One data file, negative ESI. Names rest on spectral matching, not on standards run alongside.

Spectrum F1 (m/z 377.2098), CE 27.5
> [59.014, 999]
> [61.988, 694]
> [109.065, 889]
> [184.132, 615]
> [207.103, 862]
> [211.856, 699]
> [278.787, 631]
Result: Unassigned.

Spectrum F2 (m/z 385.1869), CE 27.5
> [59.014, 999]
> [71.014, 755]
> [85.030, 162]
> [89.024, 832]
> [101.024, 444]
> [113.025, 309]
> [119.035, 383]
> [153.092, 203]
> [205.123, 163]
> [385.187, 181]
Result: The ion is C19H29O8-. Confidence 1.00.
Assigned peaks: 59.014 C2H3O2- | 71.014 C3H3O2- | 85.030 C4H5O2- | 89.024 C3H5O3- | 101.024 C4H5O3- | 113.025 C5H5O3- | 119.035 C4H7O4- | 153.092 C9H13O2- | 205.123 C13H17O2- | 385.187 C19H29O8- (precursor)

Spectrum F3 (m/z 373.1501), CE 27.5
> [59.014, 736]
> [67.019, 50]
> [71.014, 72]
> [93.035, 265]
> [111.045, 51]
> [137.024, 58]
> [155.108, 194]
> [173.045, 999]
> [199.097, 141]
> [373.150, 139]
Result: Ion C17H25O9-, likely [M-H]- of C17H26O9; structure open. Likely class: Organooxygen compounds. Confidence 0.98.
Assigned peaks: 59.014 C2H3O2- | 67.019 C4H3O- | 71.014 C3H3O2- | 93.035 C6H5O- | 111.045 C6H7O2- | 137.024 C7H5O3- | 155.108 C9H15O2- | 173.045 C7H9O5- | 199.097 C10H15O4- | 373.150 C17H25O9- (precursor)

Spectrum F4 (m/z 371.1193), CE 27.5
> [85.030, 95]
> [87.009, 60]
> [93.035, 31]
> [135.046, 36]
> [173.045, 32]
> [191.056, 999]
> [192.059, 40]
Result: Ion C13H23O12-, likely [M-H]- of C13H24O12; structure open. Likely class: Organooxygen compounds. Confidence 0.94.
Assigned peaks: 85.030 C4H5O2- | 87.009 C3H3O3- | 191.056 C7H11O6-

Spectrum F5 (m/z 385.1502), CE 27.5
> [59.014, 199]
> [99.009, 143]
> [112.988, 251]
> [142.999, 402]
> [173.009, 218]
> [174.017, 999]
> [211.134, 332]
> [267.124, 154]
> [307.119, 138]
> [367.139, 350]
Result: The ion is C18H25O9-. Confidence 1.00.
Assigned peaks: 59.014 C2H3O2- | 99.009 C4H3O3- | 112.988 C4HO4- | 142.999 C5H3O5- | 173.009 C6H5O6- | 174.017 C6H6O6-• | 267.124 C14H19O5- | 307.119 C16H19O6-

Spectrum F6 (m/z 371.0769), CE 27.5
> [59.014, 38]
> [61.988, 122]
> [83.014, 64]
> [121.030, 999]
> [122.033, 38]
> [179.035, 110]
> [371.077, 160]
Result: The ion is C19H15O8-. Confidence 0.98.
Assigned peaks: 83.014 C4H3O2- | 121.030 C7H5O2- | 179.035 C9H7O4- | 371.077 C19H15O8- (precursor)

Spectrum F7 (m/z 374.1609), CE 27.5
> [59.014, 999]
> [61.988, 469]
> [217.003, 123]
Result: The ion is C20H24NO6-. Confidence 0.95.
Assigned peaks: 59.014 C2H3O2-

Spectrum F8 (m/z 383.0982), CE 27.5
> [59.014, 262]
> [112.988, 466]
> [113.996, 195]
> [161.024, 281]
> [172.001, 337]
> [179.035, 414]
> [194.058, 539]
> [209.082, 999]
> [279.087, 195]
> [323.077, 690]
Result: The ion is C17H19O10-. Confidence 1.00.
Assigned peaks: 59.014 C2H3O2- | 112.988 C4HO4- | 113.996 C4H2O4-• | 161.024 C9H5O3- | 172.001 C6H4O6-• | 179.035 C9H7O4- | 194.058 C10H10O4-• | 209.082 C11H13O4- | 279.087 C14H15O6-

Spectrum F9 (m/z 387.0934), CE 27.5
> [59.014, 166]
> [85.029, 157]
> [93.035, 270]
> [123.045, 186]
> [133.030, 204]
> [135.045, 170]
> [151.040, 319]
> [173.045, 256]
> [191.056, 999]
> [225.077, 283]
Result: The ion is C16H19O11-. Confidence 0.93.
Assigned peaks: 59.014 C2H3O2- | 85.029 C4H5O2- | 93.035 C6H5O- | 123.045 C7H7O2- | 133.030 C8H5O2- | 135.045 C8H7O2- | 151.040 C8H7O3- | 173.045 C7H9O5- | 191.056 C7H11O6- | 225.077 C11H13O5-

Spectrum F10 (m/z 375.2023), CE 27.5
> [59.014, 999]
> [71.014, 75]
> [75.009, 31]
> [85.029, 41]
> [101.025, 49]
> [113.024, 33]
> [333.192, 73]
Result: The ion is C18H31O8-. Confidence 1.00.
Assigned peaks: 59.014 C2H3O2- | 71.014 C3H3O2- | 85.029 C4H5O2- | 101.025 C4H5O3- | 333.192 C16H29O7-

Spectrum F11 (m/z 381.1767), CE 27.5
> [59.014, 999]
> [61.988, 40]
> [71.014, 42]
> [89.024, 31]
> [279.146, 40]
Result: The ion is C16H29O10-. Confidence 0.99.
Assigned peaks: 59.014 C2H3O2- | 71.014 C3H3O2- | 279.146 C12H23O7-

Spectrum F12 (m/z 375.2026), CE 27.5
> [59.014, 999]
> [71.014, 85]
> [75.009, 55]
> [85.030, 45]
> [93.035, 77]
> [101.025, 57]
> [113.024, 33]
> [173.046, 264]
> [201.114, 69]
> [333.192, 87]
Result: The ion is C18H31O8-. Confidence 1.00.
Assigned peaks: 59.014 C2H3O2- | 71.014 C3H3O2- | 75.009 C2H3O3- | 85.030 C4H5O2- | 93.035 C6H5O- | 101.025 C4H5O3- | 173.046 C7H9O5- | 201.114 C10H17O4- | 333.192 C16H29O7-

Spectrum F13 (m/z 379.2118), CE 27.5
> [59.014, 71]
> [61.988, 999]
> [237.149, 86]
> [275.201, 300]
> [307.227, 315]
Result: No confident match or formula.

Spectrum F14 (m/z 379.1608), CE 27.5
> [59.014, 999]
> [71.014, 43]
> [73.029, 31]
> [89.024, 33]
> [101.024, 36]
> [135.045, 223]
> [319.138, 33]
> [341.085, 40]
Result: Best ion formula, uncertain: C16H27O10-. Confidence 0.83.
Assigned peaks: 59.014 C2H3O2- | 71.014 C3H3O2- | 135.045 C8H7O2-

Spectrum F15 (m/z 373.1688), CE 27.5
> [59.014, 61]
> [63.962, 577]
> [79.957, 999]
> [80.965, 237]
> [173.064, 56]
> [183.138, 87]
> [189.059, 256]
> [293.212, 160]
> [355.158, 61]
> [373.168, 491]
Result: Ion C18H29O6S-, likely [M-H]- of C18H30O6S; structure open. Confidence 0.99.
Assigned peaks: 59.014 C2H3O2- | 80.965 HO3S- | 173.064 C8H13O2S- | 189.059 C8H13O3S- | 373.168 C18H29O6S- (precursor)

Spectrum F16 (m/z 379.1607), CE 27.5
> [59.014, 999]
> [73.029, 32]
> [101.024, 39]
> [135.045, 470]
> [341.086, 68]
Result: Best ion formula, uncertain: C16H27O10-. Confidence 0.83.
Assigned peaks: 59.014 C2H3O2- | 135.045 C8H7O2-

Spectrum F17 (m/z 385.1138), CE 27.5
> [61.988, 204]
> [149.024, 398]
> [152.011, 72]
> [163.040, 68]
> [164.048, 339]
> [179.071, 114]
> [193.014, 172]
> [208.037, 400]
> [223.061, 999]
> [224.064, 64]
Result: The ion is C17H21O10-. Confidence 1.00.
Assigned peaks: 149.024 C8H5O3- | 163.040 C9H7O3- | 164.048 C9H8O3-• | 179.071 C10H11O3- | 193.014 C9H5O5- | 208.037 C10H8O5-• | 223.061 C11H11O5-

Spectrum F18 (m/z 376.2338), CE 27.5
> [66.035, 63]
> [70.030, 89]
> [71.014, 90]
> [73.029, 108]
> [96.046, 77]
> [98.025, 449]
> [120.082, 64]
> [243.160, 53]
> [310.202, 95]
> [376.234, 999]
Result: Ion C18H34NO7-, likely [M-H]- of C18H35NO7; structure open. Likely class: Pyrrolidines. Confidence 0.99.
Assigned peaks: 66.035 C4H4N- | 70.030 C3H4NO- | 71.014 C3H3O2- | 73.029 C3H5O2- | 96.046 C5H6NO- | 98.025 C4H4NO2- | 120.082 C8H10N- | 243.160 C13H23O4- | 376.234 C18H34NO7- (precursor)

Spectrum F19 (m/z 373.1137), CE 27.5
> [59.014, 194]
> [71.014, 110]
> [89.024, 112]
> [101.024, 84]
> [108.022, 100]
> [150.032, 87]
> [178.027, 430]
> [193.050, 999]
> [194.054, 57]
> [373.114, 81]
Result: Ion C16H21O10-, likely [M-H]- of C16H22O10; structure open. Likely class: Organooxygen compounds. Confidence 1.00.
Assigned peaks: 59.014 C2H3O2- | 71.014 C3H3O2- | 89.024 C3H5O3- | 101.024 C4H5O3- | 108.022 C6H4O2-• | 178.027 C9H6O4-• | 193.050 C10H9O4- | 373.114 C16H21O10- (precursor)
Structure candidates for C16H22O10 [M-H]-, most likely first: COc1cc(C(=O)C(O)COC2OC(CO)C(O)C(O)C2O)ccc1O (in silico), p=0.15 | COc1cc(C(=O)C(CO)OC2OC(CO)C(O)C(O)C2O)ccc1O (in silico), p=0.06 | none of these, p=0.79

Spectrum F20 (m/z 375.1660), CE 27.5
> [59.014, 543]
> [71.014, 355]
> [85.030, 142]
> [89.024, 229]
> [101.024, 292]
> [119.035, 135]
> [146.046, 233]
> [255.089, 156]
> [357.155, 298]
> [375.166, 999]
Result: Ion C17H27O9-, likely [M-H]- of C17H28O9; structure open. Confidence 0.95.
Assigned peaks: 59.014 C2H3O2- | 71.014 C3H3O2- | 85.030 C4H5O2- | 89.024 C3H5O3- | 101.024 C4H5O3- | 119.035 C4H7O4- | 255.089 C12H15O6- | 375.166 C17H27O9- (precursor)

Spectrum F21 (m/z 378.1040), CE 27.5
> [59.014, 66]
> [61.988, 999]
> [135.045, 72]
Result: The ion is best explained as C14H20NO11-.
Assigned peaks: 59.014 C2H3O2- | 135.045 C8H7O2-

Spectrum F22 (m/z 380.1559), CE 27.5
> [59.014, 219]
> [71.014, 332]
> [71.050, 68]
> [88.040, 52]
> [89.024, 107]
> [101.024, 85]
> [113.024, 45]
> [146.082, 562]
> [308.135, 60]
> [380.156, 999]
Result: The ion is C15H26NO10-. Likely class: Fatty Acyls. Confidence 1.00.
Assigned peaks: 59.014 C2H3O2- | 71.014 C3H3O2- | 71.050 C4H7O- | 88.040 C3H6NO2- | 89.024 C3H5O3- | 101.024 C4H5O3- | 113.024 C5H5O3- | 146.082 C6H12NO3- | 380.156 C15H26NO10- (precursor)

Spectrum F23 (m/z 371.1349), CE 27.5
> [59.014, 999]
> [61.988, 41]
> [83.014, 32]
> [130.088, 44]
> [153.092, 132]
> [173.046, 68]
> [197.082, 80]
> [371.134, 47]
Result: The ion is C17H23O9-. Confidence 0.99.
Assigned peaks: 59.014 C2H3O2- | 153.092 C9H13O2- | 173.046 C7H9O5- | 197.082 C10H13O4- | 371.134 C17H23O9- (precursor)

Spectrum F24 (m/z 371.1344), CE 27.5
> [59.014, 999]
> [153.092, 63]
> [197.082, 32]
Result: The ion is C17H23O9-. Confidence 0.91.
Assigned peaks: 59.014 C2H3O2- | 153.092 C9H13O2-

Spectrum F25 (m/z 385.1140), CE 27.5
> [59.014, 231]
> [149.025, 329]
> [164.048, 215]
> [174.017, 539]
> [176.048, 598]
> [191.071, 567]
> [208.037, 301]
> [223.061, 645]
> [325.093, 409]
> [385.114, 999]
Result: The ion is C17H21O10-. Confidence 1.00.
Assigned peaks: 59.014 C2H3O2- | 149.025 C8H5O3- | 164.048 C9H8O3-• | 174.017 C6H6O6-• | 176.048 C10H8O3-• | 191.071 C11H11O3- | 223.061 C11H11O5- | 385.114 C17H21O10- (precursor)

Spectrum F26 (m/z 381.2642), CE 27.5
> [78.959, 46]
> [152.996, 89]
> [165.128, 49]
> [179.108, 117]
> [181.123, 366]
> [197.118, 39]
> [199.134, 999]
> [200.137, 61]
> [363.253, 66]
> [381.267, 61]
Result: The ion is C22H37O5-. Confidence 1.00.
Assigned peaks: 179.108 C11H15O2- | 181.123 C11H17O2- | 199.134 C11H19O3- | 381.267 C22H37O5- (precursor)

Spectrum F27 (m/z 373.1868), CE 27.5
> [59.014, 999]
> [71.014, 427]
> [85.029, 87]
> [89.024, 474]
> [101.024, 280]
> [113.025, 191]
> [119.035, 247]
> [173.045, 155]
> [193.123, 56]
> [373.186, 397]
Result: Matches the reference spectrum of 2-[2-[(Z)-pent-2-enyl]-3-[3,4,5-trihydroxy-6-(hydroxymethyl)oxan-2-yl]oxycyclopentyl]acetic acid. Formula C18H30O8, ion [M-H]-, structure CCC=CCC1C(CC(=O)O)CCC1OC1OC(CO)C(O)C(O)C1O. No standard was run, so an isomer is possible. (Fatty Acyls).
Assigned peaks: 59.014 C2H3O2- | 71.014 C3H3O2- | 85.029 C4H5O2- | 89.024 C3H5O3- | 101.024 C4H5O3- | 113.025 C5H5O3- | 119.035 C4H7O4- | 373.186 C18H29O8- (precursor)

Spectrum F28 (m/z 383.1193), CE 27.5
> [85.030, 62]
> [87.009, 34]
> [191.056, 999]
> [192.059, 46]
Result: The ion is C14H23O12-. Likely class: Organooxygen compounds. Confidence 1.00.
Assigned peaks: 85.030 C4H5O2- | 191.056 C7H11O6-

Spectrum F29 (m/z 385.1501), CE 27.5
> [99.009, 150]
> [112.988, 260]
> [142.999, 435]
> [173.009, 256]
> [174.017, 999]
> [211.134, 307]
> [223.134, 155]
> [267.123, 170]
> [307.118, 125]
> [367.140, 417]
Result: The ion is C18H25O9-. Confidence 1.00.
Assigned peaks: 99.009 C4H3O3- | 112.988 C4HO4- | 142.999 C5H3O5- | 173.009 C6H5O6- | 174.017 C6H6O6-• | 211.134 C12H19O3- | 223.134 C13H19O3-

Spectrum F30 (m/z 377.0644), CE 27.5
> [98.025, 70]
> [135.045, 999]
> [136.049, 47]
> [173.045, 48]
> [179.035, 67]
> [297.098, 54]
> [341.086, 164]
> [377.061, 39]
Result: Ion C15H18ClO9-, likely [M+Cl]- of C15H18O9; structure open. Confidence 0.95.
Assigned peaks: 135.045 C8H7O2- | 173.045 C7H9O5- | 179.035 C9H7O4- | 377.061 C15H18ClO9- (precursor)

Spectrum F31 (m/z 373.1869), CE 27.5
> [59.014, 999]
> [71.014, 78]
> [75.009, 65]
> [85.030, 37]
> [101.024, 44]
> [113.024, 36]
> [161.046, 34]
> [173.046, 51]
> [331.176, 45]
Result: Ion C18H29O8-, likely [M-H]- of C18H30O8; structure open. Confidence 0.95.
Assigned peaks: 59.014 C2H3O2- | 71.014 C3H3O2- | 75.009 C2H3O3- | 101.024 C4H5O3- | 173.046 C7H9O5-

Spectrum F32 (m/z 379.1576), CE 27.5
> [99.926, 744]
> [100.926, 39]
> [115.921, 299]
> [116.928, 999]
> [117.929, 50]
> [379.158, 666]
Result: No confident match or formula.

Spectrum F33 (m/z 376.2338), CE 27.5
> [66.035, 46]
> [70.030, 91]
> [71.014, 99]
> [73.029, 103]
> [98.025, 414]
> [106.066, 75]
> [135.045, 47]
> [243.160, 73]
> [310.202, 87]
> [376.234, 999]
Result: Ion C18H34NO7-, likely [M-H]- of C18H35NO7; structure open. Likely class: Pyrrolidines. Confidence 0.99.
Assigned peaks: 66.035 C4H4N- | 70.030 C3H4NO- | 71.014 C3H3O2- | 73.029 C3H5O2- | 98.025 C4H4NO2- | 106.066 C7H8N- | 135.045 C8H7O2- | 376.234 C18H34NO7- (precursor)

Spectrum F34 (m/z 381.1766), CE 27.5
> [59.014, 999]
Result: The ion is C16H29O10-. Confidence 0.94.
Assigned peaks: 59.014 C2H3O2-

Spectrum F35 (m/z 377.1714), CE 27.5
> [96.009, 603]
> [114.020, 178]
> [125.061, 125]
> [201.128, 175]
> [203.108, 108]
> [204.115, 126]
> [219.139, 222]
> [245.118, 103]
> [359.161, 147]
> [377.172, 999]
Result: Ion C19H25N2O6-, likely [M-H]- of C19H26N2O6; structure open. Confidence 0.97.
Assigned peaks: 96.009 C4H2NO2- | 114.020 C4H4NO3- | 125.061 C7H9O2- | 201.128 C14H17O- | 203.108 C13H15O2- | 204.115 C13H16O2-• | 219.139 C14H19O2- | 377.172 C19H25N2O6- (precursor)
Structure candidates for C19H26N2O6 [M-H]-, most likely first: CC(C=CC1(O)C(C)=CC(=O)CC1(C)C)=CC(=O)NC(CC(N)=O)C(=O)O, p=0.13 | none of these, p=0.87

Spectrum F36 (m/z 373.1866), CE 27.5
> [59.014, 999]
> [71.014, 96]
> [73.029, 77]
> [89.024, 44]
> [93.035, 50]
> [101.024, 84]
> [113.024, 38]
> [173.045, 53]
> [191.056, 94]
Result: Ion C18H29O8-, likely [M-H]- of C18H30O8; structure open. Confidence 0.94.
Assigned peaks: 59.014 C2H3O2- | 71.014 C3H3O2- | 73.029 C3H5O2- | 89.024 C3H5O3- | 93.035 C6H5O- | 101.024 C4H5O3- | 173.045 C7H9O5- | 191.056 C7H11O6-

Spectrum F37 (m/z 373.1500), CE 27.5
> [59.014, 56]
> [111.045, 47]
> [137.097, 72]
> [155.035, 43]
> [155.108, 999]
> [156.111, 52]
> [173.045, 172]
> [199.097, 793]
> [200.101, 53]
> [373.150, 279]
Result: Ion C17H25O9-, likely [M-H]- of C17H26O9; structure open. Likely class: Organooxygen compounds. Confidence 0.99.
Assigned peaks: 59.014 C2H3O2- | 111.045 C6H7O2- | 137.097 C9H13O- | 155.035 C7H7O4- | 155.108 C9H15O2- | 173.045 C7H9O5- | 199.097 C10H15O4- | 373.150 C17H25O9- (precursor)

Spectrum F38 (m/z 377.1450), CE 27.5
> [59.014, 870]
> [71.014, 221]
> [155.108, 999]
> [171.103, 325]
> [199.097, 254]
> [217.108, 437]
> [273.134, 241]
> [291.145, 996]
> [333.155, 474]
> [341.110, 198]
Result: The ion is C16H25O10-. Confidence 1.00.
Assigned peaks: 59.014 C2H3O2- | 71.014 C3H3O2- | 155.108 C9H15O2- | 171.103 C9H15O3- | 217.108 C10H17O5- | 273.134 C13H21O6- | 291.145 C13H23O7-

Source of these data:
Species named by the depositors: Broussonetia papyrifera
Mass spectrometer: Q Exactive
Study: Reference metabolome of Broussonetia papyrifera, several tissues, redundant spectra removed
